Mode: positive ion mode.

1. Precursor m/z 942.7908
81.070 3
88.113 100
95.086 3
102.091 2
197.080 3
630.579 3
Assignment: No confident match or formula. Observed at 14.6 min. CE 40.

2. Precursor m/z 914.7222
65.039 7 C5H5+
67.055 100 C5H7+
69.070 16 C5H9+
79.055 85 C6H7+
81.070 84 C6H9+
83.050 9 C5H7O+
83.086 9 C6H11+
88.112 10
91.055 87 C7H7+
93.070 67 C7H9+
95.086 54 C7H11+
97.102 9 C7H13+
105.070 42 C8H9+
107.086 30 C8H11+
109.101 19 C8H13+
117.070 21 C9H9+
119.086 29 C9H11+
121.101 34 C9H13+
123.117 9 C9H15+
128.061 10
129.069 11 C10H9+
131.085 25 C10H11+
133.101 16 C10H13+
135.117 15 C10H15+
145.101 17 C11H13+
147.117 18 C11H15+
157.100 10
159.117 13 C12H15+
161.132 9 C12H17+
173.133 8 C13H17+
293.227 10 C22H29+
337.272 15
569.455 92 C37H61O4+
617.450 17
619.472 10 C41H63O4+
647.501 20
Assignment: Composition C59H96NO6+; not identified further. Class: Glycerolipids. (p = 1.00). Observed at 14.8 min. CE 40.

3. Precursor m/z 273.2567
53.952 8
55.055 17 C4H7+
67.055 21 C5H7+
69.071 29 C5H9+
81.071 50 C6H9+
83.086 11 C6H11+
93.070 26 C7H9+
95.086 51 C7H11+
97.101 15 C7H13+
105.070 19 C8H9+
107.086 35 C8H11+
109.101 35 C8H13+
119.086 16 C9H11+
121.101 21 C9H13+
123.117 19 C9H15+
133.101 9 C10H13+
135.116 25 C10H15+
137.132 11
147.117 11 C11H15+
149.132 31 C11H17+
161.133 14 C12H17+
163.148 27 C12H19+
191.179 14 C14H23+ (C6H10 lost)
203.178 13
273.257 100 C20H33+ precursor
Assignment: Composition C20H33+; not identified further. (p = 1.00). Observed at 14.8 min. CE 40.

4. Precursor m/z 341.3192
55.055 15 C4H7+
57.071 20 C4H9+
67.055 26 C5H7+
69.071 39 C5H9+
71.086 9 C5H11+
79.055 14 C6H7+
81.071 59 C6H9+
83.086 14 C6H11+
91.055 8 C7H7+
93.070 23 C7H9+
95.086 79 C7H11+
97.102 16 C7H13+
105.070 14 C8H9+
107.086 38 C8H11+
109.101 58 C8H13+
119.086 18 C9H11+
121.101 31 C9H13+
123.117 30 C9H15+
133.102 20 C10H13+
135.117 25 C10H15+
137.132 14 C10H17+
145.101 7 C11H13+
147.117 13 C11H15+
149.133 25 C11H17+
161.133 15 C12H17+
163.148 19 C12H19+
167.069 7
175.148 13 C13H19+
177.164 12 C13H21+
189.164 18 C14H21+
203.180 9 C15H23+
217.195 17 C16H25+
231.211 7 C17H27+
268.201 6
271.239 7
341.321 100 C25H41+ precursor
Assignment: Composition C25H41+; not identified further. (p = 1.00). Observed at 14.8 min. CE 40.

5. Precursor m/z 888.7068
67.055 84 C5H7+
69.071 27 C5H9+
71.086 10 C5H11+
74.954 8
79.055 53 C6H7+
81.070 100 C6H9+
83.086 12 C6H11+
88.113 30 C5H14N+
91.055 68 C7H7+
93.070 44 C7H9+
94.066 14 C6H8N+
95.086 58 C7H11+
97.065 14 C6H9O+
102.128 12 C6H16N+
105.070 34 C8H9+
107.086 31 C8H11+
109.101 18 C8H13+
117.070 20 C9H9+
119.086 27 C9H11+
121.101 19 C9H13+
123.117 16 C9H15+
129.070 10 C10H9+
131.085 20 C10H11+
133.101 23 C10H13+
135.117 13 C10H15+
143.086 14 C11H11+
145.101 15 C11H13+
147.117 12 C11H15+
161.132 9 C12H17+
184.073 31 C9H12O4+•
189.163 19 C14H21+
337.274 12 C21H37O3+
543.440 71 C35H59O4+
569.455 12
647.496 19 C42H65NO4+•
649.512 11 C42H67NO4+•
Assignment: Formula only (level 4): ion C57H94NO6+; adduct uncertain. Observed at 14.8 min. CE 40.

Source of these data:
Organism or sample type: Mus musculus
Instrument: Thermo Q Exactive Plus Orbitrap
Study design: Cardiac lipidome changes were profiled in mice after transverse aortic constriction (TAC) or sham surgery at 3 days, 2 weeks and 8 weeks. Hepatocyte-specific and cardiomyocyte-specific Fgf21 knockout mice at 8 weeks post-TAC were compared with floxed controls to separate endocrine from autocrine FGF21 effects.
Run details: method: positive ion mode, reversed phase C18; time: 3 days post-surgery; genotype: Fgf21 floxed control (wild type); material: heart; treatment: sham surgery (control)
Data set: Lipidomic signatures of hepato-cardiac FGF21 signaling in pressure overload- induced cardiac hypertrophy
